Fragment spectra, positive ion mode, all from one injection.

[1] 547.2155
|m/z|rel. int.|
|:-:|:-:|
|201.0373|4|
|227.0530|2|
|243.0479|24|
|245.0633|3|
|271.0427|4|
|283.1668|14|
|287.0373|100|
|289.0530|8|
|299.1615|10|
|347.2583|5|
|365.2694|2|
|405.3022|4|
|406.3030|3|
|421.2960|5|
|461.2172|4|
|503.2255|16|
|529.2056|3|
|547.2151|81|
Likely formula C26H36O11 ([M+Na]+, ion C26H36NaO11+). Retention time: 637 s.
Fragment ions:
  547.2151 C26H36NaO11+ (precursor)
  503.2255 C25H36NaO9+ loss of CO2
  347.2583 C22H35O3+
  299.1615 C17H24NaO3+
  289.0530 C9H14NaO9+
  287.0373 C9H12NaO9+
  283.1668 C17H24NaO2+
  243.0479 C8H12NaO7+

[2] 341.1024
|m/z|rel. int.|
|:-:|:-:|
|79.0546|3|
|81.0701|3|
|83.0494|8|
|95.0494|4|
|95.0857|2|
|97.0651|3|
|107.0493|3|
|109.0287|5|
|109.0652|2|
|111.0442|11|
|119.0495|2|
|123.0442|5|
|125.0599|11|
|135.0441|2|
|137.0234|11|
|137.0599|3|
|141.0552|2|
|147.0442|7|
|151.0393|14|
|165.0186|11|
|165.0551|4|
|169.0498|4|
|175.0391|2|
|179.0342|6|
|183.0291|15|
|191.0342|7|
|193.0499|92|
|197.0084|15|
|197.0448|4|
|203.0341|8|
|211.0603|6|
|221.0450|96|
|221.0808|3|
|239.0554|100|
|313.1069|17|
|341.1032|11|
Likely formula C19H16O6 ([M+H]+, ion C19H17O6+). Retention time: 625 s.
Fragment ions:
  341.1032 C19H17O6+ (precursor)
  313.1069 C18H17O5+ loss of CO
  239.0554 C11H11O6+
  221.0450 C11H9O5+
  211.0603 C10H11O5+
  203.0341 C11H7O4+
  197.0448 C9H9O5+
  197.0084 C8H5O6+
  193.0499 C10H9O4+
  191.0342 C10H7O4+
  183.0291 C8H7O5+
  179.0342 C9H7O4+
  165.0186 C8H5O4+
  151.0393 C8H7O3+
  147.0442 C9H7O2+
  137.0234 C7H5O3+
  125.0599 C7H9O2+
  123.0442 C7H7O2+
  111.0442 C6H7O2+
  109.0287 C6H5O2+
  95.0494 C6H7O+
  83.0494 C5H7O+

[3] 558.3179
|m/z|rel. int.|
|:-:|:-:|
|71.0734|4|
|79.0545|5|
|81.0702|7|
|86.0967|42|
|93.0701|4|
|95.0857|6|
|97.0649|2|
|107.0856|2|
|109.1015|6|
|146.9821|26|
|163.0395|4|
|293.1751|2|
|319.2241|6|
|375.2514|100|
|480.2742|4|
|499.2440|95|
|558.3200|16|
Likely formula C26H50NO8P ([M+Na]+, ion C26H50NNaO8P+). Likely class: Glycerophospholipids. Retention time: 649 s.
Fragment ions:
  558.3200 C26H50NNaO8P+ (precursor)
  499.2440 C23H41NaO8P+ loss of C3H9N
  375.2514 C21H36NaO4+
  319.2241 C18H32NaO3+
  163.0395 C9H7O3+
  146.9821 C2H5NaO4P+
  109.1015 C8H13+
  95.0857 C7H11+
  86.0967 C5H12N+
  81.0702 C6H9+
  79.0545 C6H7+

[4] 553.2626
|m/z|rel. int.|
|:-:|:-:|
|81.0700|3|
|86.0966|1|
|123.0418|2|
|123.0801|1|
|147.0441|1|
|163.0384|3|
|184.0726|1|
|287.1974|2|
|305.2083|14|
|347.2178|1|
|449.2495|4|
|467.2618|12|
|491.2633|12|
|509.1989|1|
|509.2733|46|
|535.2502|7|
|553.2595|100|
Likely formula C26H42O11 ([M+Na]+, ion C26H42NaO11+). Retention time: 641 s.
Fragment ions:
  553.2595 C26H42NaO11+ (precursor)
  535.2502 C26H40NaO10+ loss of H2O
  509.2733 C25H42NaO9+ loss of CO2
  491.2633 C25H40NaO8+ loss of CH2O3
  467.2618 C23H40NaO8+ loss of C3H2O3
  449.2495 C23H38NaO7+
  305.2083 C17H30NaO3+
  163.0384 C9H7O3+
  123.0418 C5H8NaO2+
  81.0700 C6H9+

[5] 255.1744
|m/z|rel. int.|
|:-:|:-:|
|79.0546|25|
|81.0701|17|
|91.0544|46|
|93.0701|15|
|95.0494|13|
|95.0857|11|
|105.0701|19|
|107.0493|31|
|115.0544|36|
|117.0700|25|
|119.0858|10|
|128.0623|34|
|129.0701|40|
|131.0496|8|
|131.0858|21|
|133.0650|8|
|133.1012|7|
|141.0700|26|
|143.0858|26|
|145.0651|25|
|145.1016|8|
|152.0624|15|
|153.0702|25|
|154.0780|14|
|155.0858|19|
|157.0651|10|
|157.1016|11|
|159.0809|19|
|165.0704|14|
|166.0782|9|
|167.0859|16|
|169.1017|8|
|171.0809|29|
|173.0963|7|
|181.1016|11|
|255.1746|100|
Ion formula C18H23O+; adduct and structure open. Retention time: 627 s.
Fragment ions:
  255.1746 C18H23O+ (precursor)
  181.1016 C14H13+ loss of C4H10O
  173.0963 C12H13O+ loss of C6H10
  171.0809 C12H11O+ loss of C6H12
  169.1017 C13H13+ loss of C5H10O
  167.0859 C13H11+ loss of C5H12O
  166.0782 C13H10+•
  159.0809 C11H11O+ loss of C7H12
  157.1016 C12H13+ loss of C6H10O
  157.0651 C11H9O+ loss of C7H14
  155.0858 C12H11+
  154.0780 C12H10+•
  153.0702 C12H9+
  152.0624 C12H8+•
  145.1016 C11H13+
  145.0651 C10H9O+
  143.0858 C11H11+
  141.0700 C11H9+
  133.1012 C10H13+
  133.0650 C9H9O+
  131.0858 C10H11+
  131.0496 C9H7O+
  129.0701 C10H9+
  128.0623 C10H8+•
  119.0858 C9H11+
  117.0700 C9H9+
  115.0544 C9H7+
  107.0493 C7H7O+
  105.0701 C8H9+
  95.0857 C7H11+
  95.0494 C6H7O+
  93.0701 C7H9+
  91.0544 C7H7+
  81.0701 C6H9+
  79.0546 C6H7+

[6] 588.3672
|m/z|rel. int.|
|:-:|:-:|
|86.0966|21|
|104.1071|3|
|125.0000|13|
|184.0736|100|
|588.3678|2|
Lipid PC 22:3 (C30H54NO8P, [M+H]+); chains and positions are not fixed. Retention time: 657 s.
Fragment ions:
  588.3678 C30H55NO8P+ (precursor)
  184.0736 C5H15NO4P+
  125.0000 C2H6O4P+
  86.0966 C5H12N+

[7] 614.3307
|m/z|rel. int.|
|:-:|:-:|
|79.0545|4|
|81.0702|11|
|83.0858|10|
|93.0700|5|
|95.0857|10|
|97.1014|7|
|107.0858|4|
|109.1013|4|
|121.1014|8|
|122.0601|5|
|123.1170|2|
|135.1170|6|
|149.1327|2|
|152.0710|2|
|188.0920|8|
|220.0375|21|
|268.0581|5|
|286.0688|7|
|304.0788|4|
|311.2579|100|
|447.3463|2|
Ion formula C27H53NO12P+; adduct and structure open. Likely class: Glycerophospholipids. Retention time: 678 s.
Fragment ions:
  311.2579 C19H35O3+
  286.0688 C8H17NO8P+
  268.0581 C8H15NO7P+
  220.0375 C7H11NO5P+
  188.0920 C8H14NO4+
  135.1170 C10H15+
  122.0601 C7H8NO+
  121.1014 C9H13+
  107.0858 C8H11+
  97.1014 C7H13+
  95.0857 C7H11+
  93.0700 C7H9+
  83.0858 C6H11+
  81.0702 C6H9+

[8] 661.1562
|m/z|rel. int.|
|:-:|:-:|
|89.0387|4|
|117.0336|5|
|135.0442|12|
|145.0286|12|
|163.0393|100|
Ion formula C34H29O14+; adduct and structure open. Retention time: 621 s.
Possible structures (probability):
  14% O=C(C=Cc1ccc(O)c(O)c1)OC1C=C(C(=O)O)CC(OC(=O)C=Cc2ccc(O)c(O)c2)C1OC(=O)C=Cc1ccc(O)c(O)c1 as [M+H]+
  10% 3,4,5-tricaffeoylquinic acid, O=C(C=Cc1ccc(O)c(O)c1)OC1CC(O)(C(=O)O)CC(OC(=O)C=Cc2ccc(O)c(O)c2)C1OC(=O)C=Cc1ccc(O)c(O)c1 as [M+H-H2O]+
  10% 1,3,5-Tricaffeoylquinic acid, O=C(C=Cc1ccc(O)c(O)c1)OC1CC(OC(=O)C=Cc2ccc(O)c(O)c2)(C(=O)O)CC(OC(=O)C=Cc2ccc(O)c(O)c2)C1O as [M+H-H2O]+
  6% O=C(C=Cc1ccc(O)c(O)c1)OC1CCC(O)(C(=O)O)C(OC(=O)C=Cc2ccc(O)c(O)c2)C1OC(=O)C=Cc1ccc(O)c(O)c1 as [M+H-H2O]+
  5% O=C(C=Cc1ccc(O)c(O)c1)OC1CC(OC(=O)C=Cc2ccc(O)c(O)c2)(C(=O)O)CC(O)C1OC(=O)C=Cc1ccc(O)c(O)c1 as [M+H-H2O]+
  55% something else
Fragment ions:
  163.0393 C9H7O3+
  145.0286 C9H5O2+
  135.0442 C8H7O2+
  117.0336 C8H5O+

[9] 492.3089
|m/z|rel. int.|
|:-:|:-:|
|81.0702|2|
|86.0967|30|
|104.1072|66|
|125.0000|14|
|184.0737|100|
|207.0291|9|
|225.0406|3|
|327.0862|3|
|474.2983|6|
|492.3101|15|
Fragments are those of a lysophosphatidylcholine. Mass fits LPC 16:2, C24H46NO7P, as [M+H]+. Retention time: 673 s.
Fragment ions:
  492.3101 C24H47NO7P+ (precursor)
  474.2983 C24H45NO6P+ loss of H2O
  184.0737 C5H15NO4P+
  125.0000 C2H6O4P+
  104.1072 C5H14NO+
  86.0967 C5H12N+

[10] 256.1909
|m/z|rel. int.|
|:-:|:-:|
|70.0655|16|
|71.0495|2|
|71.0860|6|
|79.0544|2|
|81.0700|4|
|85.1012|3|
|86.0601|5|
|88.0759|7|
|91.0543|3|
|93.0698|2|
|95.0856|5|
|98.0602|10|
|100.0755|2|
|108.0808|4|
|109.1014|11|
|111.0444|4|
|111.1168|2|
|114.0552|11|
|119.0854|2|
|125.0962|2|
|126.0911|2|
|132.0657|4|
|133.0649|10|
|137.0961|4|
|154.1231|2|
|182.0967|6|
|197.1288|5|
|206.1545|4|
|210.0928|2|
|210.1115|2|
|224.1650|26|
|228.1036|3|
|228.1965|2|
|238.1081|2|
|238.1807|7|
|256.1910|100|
Ion formula C14H26NO3+; adduct and structure open. Retention time: 654 s.
Fragment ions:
  256.1910 C14H26NO3+ (precursor)
  238.1807 C14H24NO2+ loss of H2O
  228.1965 C13H26NO2+ loss of CO
  224.1650 C13H22NO2+ loss of CH4O
  206.1545 C13H20NO+ loss of CH6O2
  154.1231 C9H16NO+
  137.0961 C9H13O+
  133.0649 C9H9O+
  132.0657 C5H10NO3+
  126.0911 C7H12NO+
  125.0962 C8H13O+
  119.0854 C9H11+
  114.0552 C5H8NO2+
  111.1168 C8H15+
  111.0444 C6H7O2+
  109.1014 C8H13+
  108.0808 C7H10N+
  100.0755 C5H10NO+
  98.0602 C5H8NO+
  95.0856 C7H11+
  93.0698 C7H9+
  91.0543 C7H7+
  88.0759 C4H10NO+
  86.0601 C4H8NO+
  85.1012 C6H13+
  81.0700 C6H9+
  79.0544 C6H7+
  71.0860 C5H11+
  71.0495 C4H7O+
  70.0655 C4H8N+

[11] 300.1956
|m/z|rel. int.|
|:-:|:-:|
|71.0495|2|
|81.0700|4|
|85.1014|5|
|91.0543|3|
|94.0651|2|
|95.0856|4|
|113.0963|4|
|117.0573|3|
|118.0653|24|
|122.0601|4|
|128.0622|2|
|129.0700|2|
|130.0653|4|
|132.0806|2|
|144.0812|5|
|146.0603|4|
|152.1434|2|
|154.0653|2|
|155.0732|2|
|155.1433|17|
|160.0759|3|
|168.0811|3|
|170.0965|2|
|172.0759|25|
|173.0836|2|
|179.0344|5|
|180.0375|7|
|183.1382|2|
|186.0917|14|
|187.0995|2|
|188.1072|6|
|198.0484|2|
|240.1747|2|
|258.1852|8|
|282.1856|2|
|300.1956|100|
Likely formula C19H25NO2 ([M+H]+, ion C19H26NO2+). Retention time: 629 s.
Fragment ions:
  300.1956 C19H26NO2+ (precursor)
  282.1856 C19H24NO+ loss of H2O
  258.1852 C17H24NO+ loss of C2H2O
  240.1747 C17H22N+ loss of C2H4O2
  188.1072 C12H14NO+
  186.0917 C12H12NO+
  183.1382 C11H19O2+
  172.0759 C11H10NO+
  170.0965 C12H12N+
  168.0811 C12H10N+
  160.0759 C10H10NO+
  155.1433 C10H19O+
  154.0653 C11H8N+
  152.1434 C10H18N+
  146.0603 C9H8NO+
  144.0812 C10H10N+
  132.0806 C9H10N+
  130.0653 C9H8N+
  129.0700 C10H9+
  122.0601 C7H8NO+
  118.0653 C8H8N+
  117.0573 C8H7N+•
  113.0963 C7H13O+
  95.0856 C7H11+
  94.0651 C6H8N+
  91.0543 C7H7+
  85.1014 C6H13+
  81.0700 C6H9+
  71.0495 C4H7O+

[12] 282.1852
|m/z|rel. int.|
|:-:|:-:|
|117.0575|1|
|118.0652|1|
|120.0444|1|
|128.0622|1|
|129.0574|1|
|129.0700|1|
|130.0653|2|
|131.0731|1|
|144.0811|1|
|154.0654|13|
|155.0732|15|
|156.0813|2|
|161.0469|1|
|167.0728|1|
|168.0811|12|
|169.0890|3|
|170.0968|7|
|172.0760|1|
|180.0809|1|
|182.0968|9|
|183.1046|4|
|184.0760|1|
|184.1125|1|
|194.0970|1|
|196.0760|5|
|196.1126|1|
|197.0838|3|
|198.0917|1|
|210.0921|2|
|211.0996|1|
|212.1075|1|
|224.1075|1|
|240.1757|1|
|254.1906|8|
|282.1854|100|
Ion formula C19H24NO+; adduct and structure open. Retention time: 627 s.
Fragment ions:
  282.1854 C19H24NO+ (precursor)
  254.1906 C18H24N+ loss of CO
  240.1757 C17H22N+ loss of C2H2O
  212.1075 C14H14NO+ loss of C5H10
  210.0921 C14H12NO+ loss of C5H12
  198.0917 C13H12NO+ loss of C6H12
  197.0838 C13H11NO+•
  196.1126 C14H14N+ loss of C5H10O
  196.0760 C13H10NO+ loss of C6H14
  194.0970 C14H12N+ loss of C5H12O
  184.1125 C13H14N+ loss of C6H10O
  184.0760 C12H10NO+ loss of C7H14
  183.1046 C13H13N+•
  182.0968 C13H12N+
  180.0809 C13H10N+
  172.0760 C11H10NO+
  170.0968 C12H12N+
  169.0890 C12H11N+•
  168.0811 C12H10N+
  156.0813 C11H10N+
  155.0732 C11H9N+•
  154.0654 C11H8N+
  130.0653 C9H8N+
  120.0444 C7H6NO+
  118.0652 C8H8N+

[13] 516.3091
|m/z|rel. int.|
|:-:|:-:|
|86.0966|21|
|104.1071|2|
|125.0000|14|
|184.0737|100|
Level 3: LPC 18:4 | C26H46NO7P | [M+H]+. Retention time: 660 s.
Fragment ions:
  184.0737 C5H15NO4P+
  125.0000 C2H6O4P+
  86.0966 C5H12N+

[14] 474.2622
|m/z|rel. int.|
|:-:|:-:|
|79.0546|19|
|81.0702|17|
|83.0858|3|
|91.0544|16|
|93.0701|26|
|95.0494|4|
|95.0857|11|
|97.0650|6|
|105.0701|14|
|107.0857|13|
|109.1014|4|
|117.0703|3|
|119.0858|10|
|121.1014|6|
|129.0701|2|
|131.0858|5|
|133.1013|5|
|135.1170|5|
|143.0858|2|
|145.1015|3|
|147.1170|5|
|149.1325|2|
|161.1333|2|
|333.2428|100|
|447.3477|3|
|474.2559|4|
Fragments are those of a lysophosphatidylethanolamine. Mass fits LPE 18:4, C23H40NO7P, as [M+H]+. Retention time: 659 s.
Fragment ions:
  333.2428 C21H33O3+
  147.1170 C11H15+
  135.1170 C10H15+
  133.1013 C10H13+
  131.0858 C10H11+
  121.1014 C9H13+
  119.0858 C9H11+
  107.0857 C8H11+
  105.0701 C8H9+
  97.0650 C6H9O+
  95.0857 C7H11+
  93.0701 C7H9+
  91.0544 C7H7+
  81.0702 C6H9+
  79.0546 C6H7+

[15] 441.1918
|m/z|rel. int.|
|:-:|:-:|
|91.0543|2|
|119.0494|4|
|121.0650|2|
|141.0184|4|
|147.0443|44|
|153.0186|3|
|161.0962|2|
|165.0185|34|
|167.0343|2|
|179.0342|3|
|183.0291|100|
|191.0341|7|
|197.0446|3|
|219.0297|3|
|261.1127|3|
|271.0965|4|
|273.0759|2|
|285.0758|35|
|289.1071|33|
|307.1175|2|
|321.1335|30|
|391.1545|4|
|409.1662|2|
Likely formula C25H28O7 ([M+H]+, ion C25H29O7+). Retention time: 653 s.
Fragment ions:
  391.1545 C24H23O5+ loss of CH6O2
  321.1335 C17H21O6+
  289.1071 C16H17O5+
  285.0758 C16H13O5+
  271.0965 C16H15O4+
  191.0341 C10H7O4+
  183.0291 C8H7O5+
  165.0185 C8H5O4+
  147.0443 C9H7O2+
  141.0184 C6H5O4+

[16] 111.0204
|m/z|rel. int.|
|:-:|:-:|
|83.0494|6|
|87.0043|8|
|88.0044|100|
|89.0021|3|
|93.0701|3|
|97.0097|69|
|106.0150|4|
No annotation. Retention time: 634 s.

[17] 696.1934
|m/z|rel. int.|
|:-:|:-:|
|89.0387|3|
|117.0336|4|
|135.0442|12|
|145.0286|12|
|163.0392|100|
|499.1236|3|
C34H30O15, seen as [M+NH4]+. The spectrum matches 3,4,5-tricaffeoylquinic acid, O=C(C=Cc1ccc(O)c(O)c1)OC1CC(O)(C(=O)O)CC(OC(=O)C=Cc2ccc(O)c(O)c2)C1OC(=O)C=Cc1ccc(O)c(O)c1 (MSI level 2). Belongs to Organic oxygen compounds / Organooxygen compounds. Retention time: 617 s.
Fragment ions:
  499.1236 C25H23O11+
  163.0392 C9H7O3+ caffeoyl acylium
  145.0286 C9H5O2+
  135.0442 C8H7O2+ from *C=Cc1ccc(O)c(O)c1
  117.0336 C8H5O+
  89.0387 C7H5+

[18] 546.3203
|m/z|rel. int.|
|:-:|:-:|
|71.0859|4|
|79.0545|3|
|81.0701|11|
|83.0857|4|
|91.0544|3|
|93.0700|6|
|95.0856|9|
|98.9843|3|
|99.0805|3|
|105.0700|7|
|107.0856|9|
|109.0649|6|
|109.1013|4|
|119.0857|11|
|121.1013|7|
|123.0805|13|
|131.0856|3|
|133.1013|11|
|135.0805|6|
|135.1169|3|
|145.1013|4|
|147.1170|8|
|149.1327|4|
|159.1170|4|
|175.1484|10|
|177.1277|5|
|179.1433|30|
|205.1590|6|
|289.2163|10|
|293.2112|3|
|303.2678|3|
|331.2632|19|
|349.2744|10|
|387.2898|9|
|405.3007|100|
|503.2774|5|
Ion formula C27H49NO8P+; adduct and structure open. Likely class: Glycerophospholipids. Retention time: 655 s.
Fragment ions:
  503.2774 C25H44O8P+ loss of C2H5N
  405.3007 C25H41O4+
  387.2898 C25H39O3+
  349.2744 C22H37O3+
  331.2632 C22H35O2+
  289.2163 C19H29O2+
  205.1590 C14H21O+
  179.1433 C12H19O+
  177.1277 C12H17O+
  175.1484 C13H19+
  147.1170 C11H15+
  145.1013 C11H13+
  135.0805 C9H11O+
  133.1013 C10H13+
  123.0805 C8H11O+
  121.1013 C9H13+
  119.0857 C9H11+
  109.1013 C8H13+
  109.0649 C7H9O+
  107.0856 C8H11+
  105.0700 C8H9+
  95.0856 C7H11+
  93.0700 C7H9+
  81.0701 C6H9+
  71.0859 C5H11+

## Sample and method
Organism or sample type: Solanum lycopersicum
Instrument: Q Exactive
Study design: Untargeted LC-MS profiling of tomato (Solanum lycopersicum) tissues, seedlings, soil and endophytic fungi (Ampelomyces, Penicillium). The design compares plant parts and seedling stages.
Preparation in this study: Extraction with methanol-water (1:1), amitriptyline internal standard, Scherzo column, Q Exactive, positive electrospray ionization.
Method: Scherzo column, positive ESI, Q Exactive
Extract: methanol-water (1:1)
Material: Locular Tissue
Study: Tomato Endophyte Positive Mode
Tags: Tomato, Endophyte
